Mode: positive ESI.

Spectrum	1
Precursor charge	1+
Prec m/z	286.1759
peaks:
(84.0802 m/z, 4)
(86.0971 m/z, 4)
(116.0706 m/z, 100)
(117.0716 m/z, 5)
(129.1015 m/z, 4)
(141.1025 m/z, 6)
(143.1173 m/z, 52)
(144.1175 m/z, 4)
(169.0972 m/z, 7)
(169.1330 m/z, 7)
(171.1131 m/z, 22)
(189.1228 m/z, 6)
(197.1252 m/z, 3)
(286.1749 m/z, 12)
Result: Assigned ions: 189.1228 C8H17N2O3+, 143.1173 C7H15N2O+, 141.1025 C7H13N2O+, 129.1015 C6H13N2O+, 116.0706 C5H10NO2+, 84.0802 C5H10N+. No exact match. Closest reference: Valylproline, CC(C)C(N)C(=O)N1CCCC1C(=O)O ([M+H]+ 215.1390), shifted by +71.0371 (+C3H5NO). (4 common, 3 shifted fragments) That gives C13H23N3O4 ([M+H]+). The link is tentative. tR 0.6 min.

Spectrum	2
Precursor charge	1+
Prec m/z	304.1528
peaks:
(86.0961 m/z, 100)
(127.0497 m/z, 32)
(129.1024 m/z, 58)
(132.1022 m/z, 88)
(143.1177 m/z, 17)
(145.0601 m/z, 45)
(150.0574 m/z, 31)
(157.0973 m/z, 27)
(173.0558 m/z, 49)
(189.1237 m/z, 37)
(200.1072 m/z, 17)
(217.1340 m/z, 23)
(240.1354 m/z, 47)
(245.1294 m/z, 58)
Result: Fragments: 132.1022 C6H14NO2+, 129.1024 C6H13N2O+, 86.0961 C5H12N+. C12H22N3O6+; most likely C12H21N3O6 as [M+H]+. No structure assigned. Likely class: Polypeptides. Confidence 0.95. tR 0.8 min.
Ranked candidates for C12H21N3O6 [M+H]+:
- Asp-Gly-Leu, CC(C)CC(NC(=O)CNC(=O)C(N)CC(=O)O)C(=O)O, p=0.14
- Asp-Gly-Ile, CCC(C)C(NC(=O)CNC(=O)C(N)CC(=O)O)C(=O)O, p=0.08
- not listed, p=0.78

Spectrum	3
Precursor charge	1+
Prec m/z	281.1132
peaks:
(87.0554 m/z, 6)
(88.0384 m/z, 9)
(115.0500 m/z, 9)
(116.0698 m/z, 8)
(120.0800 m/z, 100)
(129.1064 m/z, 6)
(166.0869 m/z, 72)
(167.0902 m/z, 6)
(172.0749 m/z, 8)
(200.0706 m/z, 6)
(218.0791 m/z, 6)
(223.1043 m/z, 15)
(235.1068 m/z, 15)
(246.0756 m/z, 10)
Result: Tentative: Asp-Phe (C13H16N2O5, [M+H]+), NC(CC(=O)O)C(O)=NC(Cc1ccccc1)C(=O)O, or a close isomer. (Carboxylic acids and derivatives). tR 0.9 min.

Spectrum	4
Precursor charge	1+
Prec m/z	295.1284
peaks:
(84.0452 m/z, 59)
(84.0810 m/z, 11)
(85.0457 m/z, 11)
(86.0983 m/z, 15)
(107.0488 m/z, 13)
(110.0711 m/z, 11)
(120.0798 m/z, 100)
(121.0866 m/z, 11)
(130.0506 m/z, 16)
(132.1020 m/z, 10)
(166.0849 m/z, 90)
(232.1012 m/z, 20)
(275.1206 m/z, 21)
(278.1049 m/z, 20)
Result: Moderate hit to Glutamylphenylalanine, NC(CCC(=O)NC(Cc1ccccc1)C(=O)O)C(=O)O; C14H18N2O5 as [M+H]+. The formula is firmer than the structure. Compound class: Carboxylic acids and derivatives. tR 1.4 min.

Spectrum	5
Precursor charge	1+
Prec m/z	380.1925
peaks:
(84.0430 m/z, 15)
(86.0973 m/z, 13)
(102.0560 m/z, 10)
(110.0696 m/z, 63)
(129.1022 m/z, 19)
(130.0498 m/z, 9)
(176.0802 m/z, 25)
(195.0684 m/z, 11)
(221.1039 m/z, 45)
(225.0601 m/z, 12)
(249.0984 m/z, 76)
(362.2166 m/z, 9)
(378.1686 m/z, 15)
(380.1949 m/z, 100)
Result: Composition C17H26N5O5+; not identified further. Likely class: Polypeptides. Confidence 0.96. tR 1.7 min.

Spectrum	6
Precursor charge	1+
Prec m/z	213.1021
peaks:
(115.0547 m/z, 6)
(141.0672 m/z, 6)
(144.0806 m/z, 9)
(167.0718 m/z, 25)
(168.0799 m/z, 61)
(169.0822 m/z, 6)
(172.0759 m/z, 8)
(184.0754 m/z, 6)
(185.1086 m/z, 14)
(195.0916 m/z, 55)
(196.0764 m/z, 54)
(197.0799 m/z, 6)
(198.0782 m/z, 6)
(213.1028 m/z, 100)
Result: Peaks explained: 196.0764 C13H10NO+, 195.0916 C13H11N2+, 168.0799 C12H10N+. C13H13N2O+; most likely C13H12N2O as [M+H]+. No structure assigned. Confidence 0.94. tR 2.9 min.

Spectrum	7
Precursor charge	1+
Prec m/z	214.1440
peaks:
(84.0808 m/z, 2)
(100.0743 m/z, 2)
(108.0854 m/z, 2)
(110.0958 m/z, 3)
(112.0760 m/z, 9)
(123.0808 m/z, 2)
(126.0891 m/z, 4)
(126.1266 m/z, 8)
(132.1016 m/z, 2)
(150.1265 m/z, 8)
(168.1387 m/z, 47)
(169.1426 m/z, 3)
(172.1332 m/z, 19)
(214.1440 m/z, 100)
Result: C11H20NO3+; most likely C11H19NO3 as [M+H]+. No structure assigned. Likely class: Carboxylic acids and derivatives. Confidence 0.93. tR 3.0 min.
Ranked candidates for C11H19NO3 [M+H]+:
- 4-methyl-2-[[(Z)-4-oxopent-2-en-2-yl]amino]pentanoic acid, CC(=O)C=C(C)NC(CC(C)C)C(=O)O, p=0.30
- CCC(C)C(NC(C)=CC(C)=O)C(=O)O (in silico), p=0.03
- not listed, p=0.67

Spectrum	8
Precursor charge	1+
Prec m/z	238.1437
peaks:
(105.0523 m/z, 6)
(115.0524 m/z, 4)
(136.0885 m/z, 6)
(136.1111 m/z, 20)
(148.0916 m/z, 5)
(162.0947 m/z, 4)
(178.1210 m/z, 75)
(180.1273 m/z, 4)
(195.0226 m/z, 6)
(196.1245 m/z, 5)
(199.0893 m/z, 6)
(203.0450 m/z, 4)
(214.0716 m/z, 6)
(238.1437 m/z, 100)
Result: Fragments: 178.1210 C11H16NO+, 136.1111 C9H14N+. Composition C13H20NO3+; not identified further. Confidence 0.94. tR 3.4 min.

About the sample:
Study organism: Homo sapiens
Acquired on: maXis
Sample metadata: method: C18 reverse phase, positive ESI, maXis Impact HD; material: culture supernatant; setting: aerobic; medium: brain heart infusion broth; extract: SPE, 100% methanol elution
Dataset: HMP cultures full set
MassIVE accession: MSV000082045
